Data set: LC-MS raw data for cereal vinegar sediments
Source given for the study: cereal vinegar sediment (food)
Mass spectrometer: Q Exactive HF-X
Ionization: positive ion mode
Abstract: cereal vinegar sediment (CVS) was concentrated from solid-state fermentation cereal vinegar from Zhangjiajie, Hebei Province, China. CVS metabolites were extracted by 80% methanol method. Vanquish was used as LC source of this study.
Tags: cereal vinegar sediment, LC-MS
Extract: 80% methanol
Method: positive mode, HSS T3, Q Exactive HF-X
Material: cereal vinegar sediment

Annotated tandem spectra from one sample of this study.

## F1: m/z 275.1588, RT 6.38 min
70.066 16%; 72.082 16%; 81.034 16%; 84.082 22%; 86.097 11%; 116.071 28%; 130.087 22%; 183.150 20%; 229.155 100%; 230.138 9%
Ion C12H23N2O5+, likely [M+H]+ of C12H22N2O5; structure open. Class: Carboxylic acids and derivatives.
Fragment ions: 229.155 C11H21N2O3+ (loss of CH2O2); 183.150 C10H19N2O+ (loss of C2H4O4); 130.087 C6H12NO2+ (loss of C6H11NO3); 116.071 C5H10NO2+ (loss of C7H13NO3); 86.097 C5H12N+ (loss of C7H11NO5); 84.082 C5H10N+ (loss of C7H13NO5); 81.034 C5H5O+ (loss of C7H18N2O4); 72.082 C4H10N+; 70.066 C4H8N+

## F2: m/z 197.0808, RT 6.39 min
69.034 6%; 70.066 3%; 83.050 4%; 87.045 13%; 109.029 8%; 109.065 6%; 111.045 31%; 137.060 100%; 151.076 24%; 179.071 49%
Ion C10H13O4+, likely [M+H]+ of C10H12O4; structure open.
Fragment ions: 179.071 C10H11O3+ (loss of H2O); 151.076 C9H11O2+ (loss of CH2O2); 137.060 C8H9O2+ (loss of C2H4O2); 111.045 C6H7O2+ (loss of C4H6O2); 109.065 C7H9O+ (loss of C3H4O3); 109.029 C6H5O2+ (loss of C4H8O2); 87.045 C4H7O2+ (loss of C6H6O2); 83.050 C5H7O+ (loss of C5H6O3); 69.034 C4H5O+ (loss of C6H8O3)

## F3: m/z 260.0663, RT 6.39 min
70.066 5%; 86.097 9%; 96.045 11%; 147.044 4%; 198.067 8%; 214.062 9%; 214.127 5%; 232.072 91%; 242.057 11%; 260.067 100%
Ion C12H10N3O4+, likely [M+H]+ of C12H9N3O4; structure open.
Fragment ions: 260.067 C12H10N3O4+ (precursor); 242.057 C12H8N3O3+ (loss of H2O); 232.072 C11H10N3O3+ (loss of CO); 214.062 C11H8N3O2+ (loss of CH2O2); 198.067 C11H8N3O+ (loss of CH2O3); 147.044 C9H7O2+ (loss of C3H3N3O2); 96.045 C5H6NO+ (loss of C7H4N2O3)

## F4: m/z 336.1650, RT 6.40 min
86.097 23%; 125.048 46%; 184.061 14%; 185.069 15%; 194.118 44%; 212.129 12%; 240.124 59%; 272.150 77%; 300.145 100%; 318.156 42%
Ion C14H26NO8+, likely [M+H]+ of C14H25NO8; structure open. Class: Carboxylic acids and derivatives.
Fragment ions: 318.156 C14H24NO7+ (loss of H2O); 300.145 C14H22NO6+ (loss of 2 H2O); 272.150 C13H22NO5+ (loss of CH2O2 + H2O); 240.124 C12H18NO4+ (loss of C2H8O4); 212.129 C11H18NO3+ (loss of C3H8O5); 194.118 C11H16NO2+ (loss of C3H10O6); 185.069 C8H11NO4+•; 184.061 C8H10NO4+ (loss of C6H16O4); 125.048 C6H7NO2+•; 86.097 C5H12N+

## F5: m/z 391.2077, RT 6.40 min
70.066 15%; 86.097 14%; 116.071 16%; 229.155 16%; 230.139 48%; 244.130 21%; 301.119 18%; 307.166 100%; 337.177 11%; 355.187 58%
Ion C17H31N2O8+, likely [M+H]+ of C17H30N2O8; structure open. Class: Carboxylic acids and derivatives.
Possible structures for C17H30N2O8 [M+H]+ (probability): 0.15 CC(C)CC(NCC(=O)C(O)C(O)C(O)CO)C(=O)N1CCCC1C(=O)O (in silico); 0.85 other
Fragment ions: 355.187 C17H27N2O6+ (loss of 2 H2O); 337.177 C17H25N2O5+ (loss of 3 H2O); 307.166 C16H23N2O4+ (loss of CH8O4); 230.139 C11H20NO4+ (loss of C6H11NO4); 229.155 C11H21N2O3+ (loss of C6H10O5); 116.071 C5H10NO2+; 86.097 C5H12N+; 70.066 C4H8N+

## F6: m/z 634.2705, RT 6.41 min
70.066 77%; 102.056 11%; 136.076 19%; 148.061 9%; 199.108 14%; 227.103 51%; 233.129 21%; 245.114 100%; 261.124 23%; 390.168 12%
Ion C29H40N5O11+, likely [M+H]+ of C29H39N5O11; structure open. Class: Polypeptides.
Fragment ions: 390.168 C19H24N3O6+; 261.124 C14H17N2O3+; 245.114 C10H17N2O5+; 233.129 C13H17N2O2+; 227.103 C10H15N2O4+; 199.108 C9H15N2O3+; 148.061 C5H10NO4+; 136.076 C8H10NO+; 102.056 C4H8NO2+; 70.066 C4H8N+

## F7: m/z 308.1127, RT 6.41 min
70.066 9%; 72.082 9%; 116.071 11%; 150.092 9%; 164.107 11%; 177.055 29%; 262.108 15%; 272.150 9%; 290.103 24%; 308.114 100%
The ion is C15H18NO6+.
Fragment ions: 308.114 C15H18NO6+ (precursor); 290.103 C15H16NO5+ (loss of H2O); 262.108 C14H16NO4+ (loss of CH2O2); 177.055 C10H9O3+ (loss of C5H9NO3); 164.107 C10H14NO+ (loss of C5H4O5); 150.092 C9H12NO+ (loss of C6H6O5); 116.071 C5H10NO2+ (loss of C10H8O4); 72.082 C4H10N+; 70.066 C4H8N+

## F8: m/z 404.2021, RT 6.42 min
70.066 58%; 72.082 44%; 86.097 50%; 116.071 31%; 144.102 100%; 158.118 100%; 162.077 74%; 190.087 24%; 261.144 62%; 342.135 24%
The ion is C17H30N3O8+. This ion alone may not settle the call.
Fragment ions: 190.087 C11H12NO2+; 162.077 C6H12NO4+; 158.118 C8H16NO2+; 144.102 C7H14NO2+; 116.071 C5H10NO2+; 86.097 C5H12N+; 72.082 C4H10N+; 70.066 C4H8N+

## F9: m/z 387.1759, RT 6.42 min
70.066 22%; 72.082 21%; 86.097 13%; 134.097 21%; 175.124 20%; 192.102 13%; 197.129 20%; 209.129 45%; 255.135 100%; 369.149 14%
Ion C17H27N2O8+, likely [M+H]+ of C17H26N2O8; structure open.
Fragment ions: 255.135 C12H19N2O4+ (loss of C5H8O4); 209.129 C11H17N2O2+ (loss of C6H10O6); 197.129 C10H17N2O2+ (loss of C7H10O6); 192.102 C11H14NO2+ (loss of C6H13NO6); 175.124 C11H15N2+; 134.097 C9H12N+; 86.097 C5H12N+; 72.082 C4H10N+; 70.066 C4H8N+

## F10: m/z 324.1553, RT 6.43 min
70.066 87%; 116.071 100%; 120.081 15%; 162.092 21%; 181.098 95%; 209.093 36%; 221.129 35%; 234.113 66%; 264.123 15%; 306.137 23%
Ion C15H22N3O5+, likely [M+H]+ of C15H21N3O5; structure open.
Fragment ions: 234.113 C13H16NO3+ (loss of C2H6N2O2); 221.129 C12H17N2O2+ (loss of C3H5NO3); 209.093 C10H13N2O3+ (loss of C5H9NO2); 181.098 C9H13N2O2+ (loss of C6H9NO3); 162.092 C10H12NO+ (loss of C5H10N2O4); 120.081 C8H10N+; 116.071 C5H10NO2+; 70.066 C4H8N+

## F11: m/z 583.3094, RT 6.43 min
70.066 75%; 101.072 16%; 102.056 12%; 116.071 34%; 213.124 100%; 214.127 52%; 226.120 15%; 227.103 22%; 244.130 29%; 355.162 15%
Ion C26H43N6O9+, likely [M+H]+ of C26H42N6O9; structure open.
Fragment ions: 355.162 C15H23N4O6+; 244.130 C10H18N3O4+; 227.103 C10H15N2O4+; 226.120 C10H16N3O3+; 213.124 C10H17N2O3+; 116.071 C5H10NO2+; 102.056 C4H8NO2+; 101.072 C4H9N2O+; 70.066 C4H8N+

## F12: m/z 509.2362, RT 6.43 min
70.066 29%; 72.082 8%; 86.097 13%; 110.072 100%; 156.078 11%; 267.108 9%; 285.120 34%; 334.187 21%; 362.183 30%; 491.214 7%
Ion C22H33N6O8+, likely [M+H]+ of C22H32N6O8; structure open. Class: Polypeptides.
Fragment ions: 334.187 C15H28NO7+ (loss of C7H5N5O); 285.120 C11H17N4O5+; 267.108 C10H19O8+; 156.078 C6H10N3O2+; 110.072 C5H8N3+; 86.097 C5H12N+; 72.082 C4H10N+; 70.066 C4H8N+

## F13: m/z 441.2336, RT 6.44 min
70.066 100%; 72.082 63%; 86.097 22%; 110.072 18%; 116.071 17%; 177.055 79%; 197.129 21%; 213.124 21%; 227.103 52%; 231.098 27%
Ion C20H33N4O7+, likely [M+H]+ of C20H32N4O7; structure open.
Fragment ions: 231.098 C9H15N2O5+; 227.103 C10H15N2O4+; 213.124 C10H17N2O3+; 197.129 C10H17N2O2+; 177.055 C10H9O3+; 116.071 C5H10NO2+; 110.072 C5H8N3+; 86.097 C5H12N+; 72.082 C4H10N+; 70.066 C4H8N+

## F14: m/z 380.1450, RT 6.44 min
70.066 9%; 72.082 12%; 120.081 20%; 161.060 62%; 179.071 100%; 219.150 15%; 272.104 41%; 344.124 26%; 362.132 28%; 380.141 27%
Best ion formula, uncertain: C17H22N3O7+.
Fragment ions: 272.104 C14H14N3O3+ (loss of C3H8O4); 219.150 C13H19N2O+ (loss of C4H3NO6); 179.071 C10H11O3+; 161.060 C10H9O2+; 120.081 C8H10N+; 72.082 C4H10N+; 70.066 C4H8N+

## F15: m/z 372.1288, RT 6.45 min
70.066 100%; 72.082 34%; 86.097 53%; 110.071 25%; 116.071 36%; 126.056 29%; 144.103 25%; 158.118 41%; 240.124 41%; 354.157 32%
The ion is C16H22NO9+. This ion alone may not settle the call.
Fragment ions: 240.124 C12H18NO4+ (loss of C4H4O5); 158.118 C8H16NO2+; 144.103 C7H14NO2+; 126.056 C6H8NO2+; 116.071 C5H10NO2+; 86.097 C5H12N+; 72.082 C4H10N+; 70.066 C4H8N+

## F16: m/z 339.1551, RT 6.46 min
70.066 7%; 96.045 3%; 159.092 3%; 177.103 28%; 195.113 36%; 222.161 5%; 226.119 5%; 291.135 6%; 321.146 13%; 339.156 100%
The ion is C16H23N2O6+.
Fragment ions: 339.156 C16H23N2O6+ (precursor); 321.146 C16H21N2O5+ (loss of H2O); 291.135 C15H19N2O4+ (loss of CH4O2); 195.113 C10H15N2O2+ (loss of C6H8O4); 177.103 C10H13N2O+ (loss of C6H10O5); 159.092 C10H11N2+ (loss of C6H12O6); 96.045 C5H6NO+; 70.066 C4H8N+

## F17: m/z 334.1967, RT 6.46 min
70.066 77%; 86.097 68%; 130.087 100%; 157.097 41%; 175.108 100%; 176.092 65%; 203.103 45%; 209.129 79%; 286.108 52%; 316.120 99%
Ion C14H28N3O6+, likely [M+H]+ of C14H27N3O6; structure open.
Fragment ions: 209.129 C11H17N2O2+ (loss of C3H11NO4); 203.103 C8H15N2O4+ (loss of C6H13NO2); 176.092 C7H14NO4+ (loss of C7H14N2O2); 175.108 C7H15N2O3+ (loss of C7H13NO3); 157.097 C7H13N2O2+ (loss of C7H15NO4); 130.087 C6H12NO2+; 86.097 C5H12N+; 70.066 C4H8N+

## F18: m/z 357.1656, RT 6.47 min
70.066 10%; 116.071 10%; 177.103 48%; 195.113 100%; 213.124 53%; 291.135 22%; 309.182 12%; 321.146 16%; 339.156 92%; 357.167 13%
The ion is C16H25N2O7+.
Fragment ions: 357.167 C16H25N2O7+ (precursor); 339.156 C16H23N2O6+ (loss of H2O); 321.146 C16H21N2O5+ (loss of 2 H2O); 291.135 C15H19N2O4+ (loss of CH6O3); 213.124 C10H17N2O3+ (loss of C6H8O4); 195.113 C10H15N2O2+ (loss of C6H10O5); 177.103 C10H13N2O+ (loss of C6H12O6); 116.071 C5H10NO2+; 70.066 C4H8N+

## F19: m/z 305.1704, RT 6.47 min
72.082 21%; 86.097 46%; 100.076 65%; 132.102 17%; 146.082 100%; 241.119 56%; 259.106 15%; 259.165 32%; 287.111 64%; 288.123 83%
Ion C13H25N2O6+, likely [M+H]+ of C13H24N2O6; structure open. Class: Carboxylic acids and derivatives.
Fragment ions: 259.106 C11H17NO6+•; 241.119 C11H17N2O4+ (loss of C2H8O2); 146.082 C6H12NO3+ (loss of C7H13NO3); 132.102 C6H14NO2+ (loss of C7H11NO4); 100.076 C5H10NO+; 86.097 C5H12N+; 72.082 C4H10N+

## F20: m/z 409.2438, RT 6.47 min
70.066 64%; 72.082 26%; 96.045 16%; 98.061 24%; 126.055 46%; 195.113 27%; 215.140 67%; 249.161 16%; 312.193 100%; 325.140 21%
Ion C20H33N4O5+, likely [M+H]+ of C20H32N4O5; structure open. Class: Polypeptides.
Fragment ions: 312.193 C15H26N3O4+ (loss of C5H7NO); 249.161 C14H21N2O2+ (loss of C6H12N2O3); 215.140 C10H19N2O3+ (loss of C10H14N2O2); 195.113 C10H15N2O2+; 126.055 C6H8NO2+; 98.061 C5H8NO+; 96.045 C5H6NO+; 72.082 C4H10N+; 70.066 C4H8N+

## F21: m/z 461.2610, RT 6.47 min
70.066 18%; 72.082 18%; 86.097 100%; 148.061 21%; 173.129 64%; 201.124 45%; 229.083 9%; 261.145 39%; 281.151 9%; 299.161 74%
Ion C20H37N4O8+, likely [M+H]+ of C20H36N4O8; structure open.
Fragment ions: 299.161 C14H23N2O5+ (loss of C6H14N2O3); 281.151 C14H21N2O4+ (loss of C6H16N2O4); 261.145 C11H21N2O5+; 229.083 C9H13N2O5+; 201.124 C9H17N2O3+; 173.129 C8H17N2O2+; 148.061 C5H10NO4+; 86.097 C5H12N+; 72.082 C4H10N+; 70.066 C4H8N+

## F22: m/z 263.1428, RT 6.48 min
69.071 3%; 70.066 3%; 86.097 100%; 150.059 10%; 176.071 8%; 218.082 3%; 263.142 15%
The ion is C11H23N2O3S+. Class: Carboxylic acids and derivatives.
Fragment ions: 263.142 C11H23N2O3S+ (precursor); 150.059 C5H12NO2S+ (loss of C6H11NO); 86.097 C5H12N+ (loss of C6H11NO3S)

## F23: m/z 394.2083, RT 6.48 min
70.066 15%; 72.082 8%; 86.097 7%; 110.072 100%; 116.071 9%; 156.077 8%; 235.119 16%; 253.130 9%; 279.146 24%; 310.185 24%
Ion C18H28N5O5+, likely [M+H]+ of C18H27N5O5; structure open.
Fragment ions: 279.146 C13H19N4O3+ (loss of C5H9NO2); 253.130 C11H17N4O3+ (loss of C7H11NO2); 235.119 C11H15N4O2+ (loss of C7H13NO3); 156.077 C6H10N3O2+; 116.071 C5H10NO2+; 110.072 C5H8N3+; 86.097 C5H12N+; 72.082 C4H10N+; 70.066 C4H8N+

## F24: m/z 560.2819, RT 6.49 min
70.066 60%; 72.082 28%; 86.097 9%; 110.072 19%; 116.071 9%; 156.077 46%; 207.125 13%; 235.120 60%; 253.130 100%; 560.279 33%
Ion C26H38N7O7+, likely [M+H]+ of C26H37N7O7; structure open. Class: Polypeptides.
Fragment ions: 560.279 C26H38N7O7+ (precursor); 235.120 C11H15N4O2+; 207.125 C10H15N4O+; 156.077 C6H10N3O2+; 116.071 C5H10NO2+; 110.072 C5H8N3+; 86.097 C5H12N+; 72.082 C4H10N+; 70.066 C4H8N+

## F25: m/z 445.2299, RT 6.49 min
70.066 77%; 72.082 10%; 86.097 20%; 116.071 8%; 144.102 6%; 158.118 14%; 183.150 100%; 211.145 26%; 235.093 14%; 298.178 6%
Ion C19H33N4O8+, likely [M+H]+ of C19H32N4O8; structure open. Class: Polypeptides.
Fragment ions: 298.178 C14H24N3O4+ (loss of C5H9NO4); 235.093 C8H15N2O6+; 211.145 C11H19N2O2+; 183.150 C10H19N2O+; 158.118 C8H16NO2+; 144.102 C7H14NO2+; 116.071 C5H10NO2+; 86.097 C5H12N+; 72.082 C4H10N+; 70.066 C4H8N+

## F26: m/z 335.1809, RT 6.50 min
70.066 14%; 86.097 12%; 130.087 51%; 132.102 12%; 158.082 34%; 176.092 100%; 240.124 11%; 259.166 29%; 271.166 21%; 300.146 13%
Ion C14H27N2O7+, likely [M+H]+ of C14H26N2O7; structure open. Class: Carboxylic acids and derivatives.
Fragment ions: 300.146 C14H22NO6+ (loss of H2O + NH3); 271.166 C13H23N2O4+ (loss of CH2O2 + H2O); 259.166 C12H23N2O4+ (loss of C2H4O3); 240.124 C12H18NO4+ (loss of C2H9NO3); 176.092 C7H14NO4+ (loss of C7H13NO3); 158.082 C7H12NO3+ (loss of C7H15NO4); 132.102 C6H14NO2+; 130.087 C6H12NO2+; 86.097 C5H12N+; 70.066 C4H8N+

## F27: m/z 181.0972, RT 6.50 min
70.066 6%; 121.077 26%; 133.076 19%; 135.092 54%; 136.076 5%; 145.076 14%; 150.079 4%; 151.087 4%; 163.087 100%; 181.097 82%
The ion is C9H13N2O2+.
Fragment ions: 181.097 C9H13N2O2+ (precursor); 163.087 C9H11N2O+ (loss of H2O); 151.087 C8H11N2O+ (loss of CH2O); 145.076 C9H9N2+ (loss of 2 H2O); 136.076 C8H10NO+ (loss of CH3NO); 135.092 C8H11N2+ (loss of CH2O2); 133.076 C8H9N2+ (loss of CH4O2); 121.077 C7H9N2+ (loss of C2H4O2); 70.066 C4H8N+ (loss of C5H5NO2)

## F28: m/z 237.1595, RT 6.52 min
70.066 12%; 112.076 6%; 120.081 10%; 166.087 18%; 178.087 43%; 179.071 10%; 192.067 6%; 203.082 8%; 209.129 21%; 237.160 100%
The ion is C13H21N2O2+.
Fragment ions: 237.160 C13H21N2O2+ (precursor); 209.129 C11H17N2O2+ (loss of C2H4); 178.087 C10H12NO2+ (loss of C3H9N); 166.087 C9H12NO2+ (loss of C4H9N); 120.081 C8H10N+ (loss of C5H11NO2); 112.076 C6H10NO+ (loss of C7H11NO); 70.066 C4H8N+ (loss of C9H13NO2)

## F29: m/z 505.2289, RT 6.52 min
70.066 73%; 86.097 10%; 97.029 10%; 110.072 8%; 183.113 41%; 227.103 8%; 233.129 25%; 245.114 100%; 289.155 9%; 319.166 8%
Ion C24H33N4O8+, likely [M+H]+ of C24H32N4O8; structure open. Class: Polypeptides.
Possible structures for C24H32N4O8 [M+H]+ (probability): 0.16 O=C(O)CCC(NC(=O)C1CCCN1C(=O)C(Cc1ccc(O)cc1)NC(=O)C1CCCN1)C(=O)O (in silico); 0.84 other
Fragment ions: 319.166 C17H23N2O4+ (loss of C7H10N2O4); 289.155 C16H21N2O3+; 245.114 C10H17N2O5+; 233.129 C13H17N2O2+; 227.103 C10H15N2O4+; 183.113 C9H15N2O2+; 110.072 C5H8N3+; 97.029 C5H5O2+; 86.097 C5H12N+; 70.066 C4H8N+

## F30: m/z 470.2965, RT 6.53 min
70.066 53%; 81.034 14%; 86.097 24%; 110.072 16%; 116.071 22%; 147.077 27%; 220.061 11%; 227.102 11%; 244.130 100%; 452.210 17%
Ion C22H40N5O6+, likely [M+H]+ of C22H39N5O6; structure open. Class: Polypeptides.
Possible structures for C22H39N5O6 [M+H]+ (probability): 0.07 CCC(C)C(NC(=O)C(N)CC(C)C)C(=O)N1CCCC1C(=O)NC(CCC(N)=O)C(=O)O (in silico); 0.05 CCC(C)C(N)C(=O)NC(C(=O)N1CCCC1C(=O)NC(CCC(N)=O)C(=O)O)C(C)CC (in silico); 0.03 CCC(C)C(N)C(=O)NC(CC(C)C)C(=O)N1CCCC1C(=O)NC(CCC(N)=O)C(=O)O (in silico); 0.85 other
Fragment ions: 244.130 C10H18N3O4+; 227.102 C8H13N5O3+•; 220.061 C11H10NO4+; 147.077 C5H11N2O3+; 116.071 C5H10NO2+; 110.072 C5H8N3+; 86.097 C5H12N+; 81.034 C5H5O+; 70.066 C4H8N+

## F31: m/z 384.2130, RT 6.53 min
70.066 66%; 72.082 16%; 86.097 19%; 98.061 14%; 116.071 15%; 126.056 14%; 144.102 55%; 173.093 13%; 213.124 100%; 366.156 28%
Ion C18H30N3O6+, likely [M+H]+ of C18H29N3O6; structure open.
Possible structures for C18H29N3O6 [M+H]+ (probability): 0.10 CC(O)C(=O)NC(C(=O)N1CCCC1C(=O)N1CCCC1C(=O)O)C(C)C (in silico); 0.90 other
Fragment ions: 213.124 C10H17N2O3+ (loss of C8H13NO3); 173.093 C7H13N2O3+; 144.102 C7H14NO2+; 126.056 C6H8NO2+; 116.071 C5H10NO2+; 98.061 C5H8NO+; 86.097 C5H12N+; 72.082 C4H10N+; 70.066 C4H8N+

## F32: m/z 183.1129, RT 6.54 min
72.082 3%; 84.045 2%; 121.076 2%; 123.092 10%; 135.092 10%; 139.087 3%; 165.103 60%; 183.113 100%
The ion is C9H15N2O2+. Possibly formed in the source.
Fragment ions: 183.113 C9H15N2O2+ (precursor); 165.103 C9H13N2O+ (loss of H2O); 139.087 C7H11N2O+ (loss of C2H4O); 135.092 C8H11N2+ (loss of CH4O2); 123.092 C7H11N2+ (loss of C2H4O2); 72.082 C4H10N+ (loss of C5H5NO2)

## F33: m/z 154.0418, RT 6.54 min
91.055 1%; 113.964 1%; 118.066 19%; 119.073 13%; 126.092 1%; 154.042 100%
The ion is C8H9ClN+.
Possible structures for C8H8ClN [M+H]+ (probability): 0.12 5-chloro-2,3-dihydro-1H-indole, Clc1ccc2c(c1)CCN2; 0.08 4-chloro-2,3-dihydro-1H-indole, Clc1cccc2c1CCN2; 0.07 7-chloro-2,3-dihydro-1H-indole, Clc1cccc2c1NCC2; 0.03 6-chloro-2,3-dihydro-1H-indole, Clc1ccc2c(c1)NCC2; 0.70 other
Fragment ions: 154.042 C8H9ClN+ (precursor); 119.073 C8H9N+•; 118.066 C8H8N+ (loss of HCl); 91.055 C7H7+ (loss of CH2ClN)

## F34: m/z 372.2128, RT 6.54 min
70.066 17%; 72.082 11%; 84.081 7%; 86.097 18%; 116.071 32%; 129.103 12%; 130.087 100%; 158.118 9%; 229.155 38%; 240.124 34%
Ion C17H30N3O6+, likely [M+H]+ of C17H29N3O6; structure open.
Fragment ions: 240.124 C12H18NO4+ (loss of C5H12N2O2); 229.155 C11H21N2O3+ (loss of C6H9NO3); 158.118 C8H16NO2+; 130.087 C6H12NO2+; 129.103 C6H13N2O+; 116.071 C5H10NO2+; 86.097 C5H12N+; 84.081 C5H10N+; 72.082 C4H10N+; 70.066 C4H8N+

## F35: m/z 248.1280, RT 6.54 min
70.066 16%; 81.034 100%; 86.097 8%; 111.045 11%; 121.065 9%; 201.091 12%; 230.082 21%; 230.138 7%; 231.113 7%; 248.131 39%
The ion is C14H18NO3+.
Fragment ions: 248.131 C14H18NO3+ (precursor); 201.091 C13H13O2+ (loss of CH5NO); 121.065 C8H9O+ (loss of C6H9NO2); 111.045 C6H7O2+ (loss of C8H11NO); 86.097 C5H12N+ (loss of C9H6O3); 81.034 C5H5O+ (loss of C9H13NO2); 70.066 C4H8N+ (loss of C10H10O3)

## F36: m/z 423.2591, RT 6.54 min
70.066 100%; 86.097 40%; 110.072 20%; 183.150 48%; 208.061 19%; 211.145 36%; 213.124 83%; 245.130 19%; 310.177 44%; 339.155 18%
Ion C21H35N4O5+, likely [M+H]+ of C21H34N4O5; structure open. Class: Polypeptides.
Possible structures for C21H34N4O5 [M+H]+ (probability): 0.12 CC(C)CC(N)C(=O)N1CCCC1C(=O)N1CCCC1C(=O)N1CCCC1C(=O)O (in silico); 0.09 CCC(C)C(N)C(=O)N1CCCC1C(=O)N1CCCC1C(=O)N1CCCC1C(=O)O (in silico); 0.79 other
Fragment ions: 310.177 C15H24N3O4+ (loss of C6H11NO); 245.130 C14H17N2O2+ (loss of C7H18N2O3); 213.124 C10H17N2O3+; 211.145 C11H19N2O2+; 208.061 C10H10NO4+; 183.150 C10H19N2O+; 110.072 C5H8N3+; 86.097 C5H12N+; 70.066 C4H8N+

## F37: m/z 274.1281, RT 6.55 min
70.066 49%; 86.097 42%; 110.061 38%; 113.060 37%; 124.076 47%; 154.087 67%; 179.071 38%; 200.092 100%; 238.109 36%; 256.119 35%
The ion is C12H20NO6+.
Fragment ions: 256.119 C12H18NO5+ (loss of H2O); 238.109 C12H16NO4+ (loss of 2 H2O); 200.092 C9H14NO4+ (loss of C3H6O2); 179.071 C10H11O3+ (loss of C2H9NO3); 154.087 C8H12NO2+ (loss of C4H8O4); 124.076 C7H10NO+ (loss of C5H10O5); 113.060 C6H9O2+ (loss of C6H11NO4); 110.061 C6H8NO+ (loss of C6H12O5); 86.097 C5H12N+ (loss of C7H8O6); 70.066 C4H8N+

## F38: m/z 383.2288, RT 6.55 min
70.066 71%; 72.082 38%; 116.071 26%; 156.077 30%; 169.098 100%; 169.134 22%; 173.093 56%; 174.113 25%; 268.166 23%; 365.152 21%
Ion C18H31N4O5+, likely [M+H]+ of C18H30N4O5; structure open.
Fragment ions: 268.166 C13H22N3O3+ (loss of C5H9NO2); 174.113 C8H16NO3+; 173.093 C7H13N2O3+; 169.134 C9H17N2O+; 169.098 C8H13N2O2+; 156.077 C6H10N3O2+; 116.071 C5H10NO2+; 72.082 C4H10N+; 70.066 C4H8N+
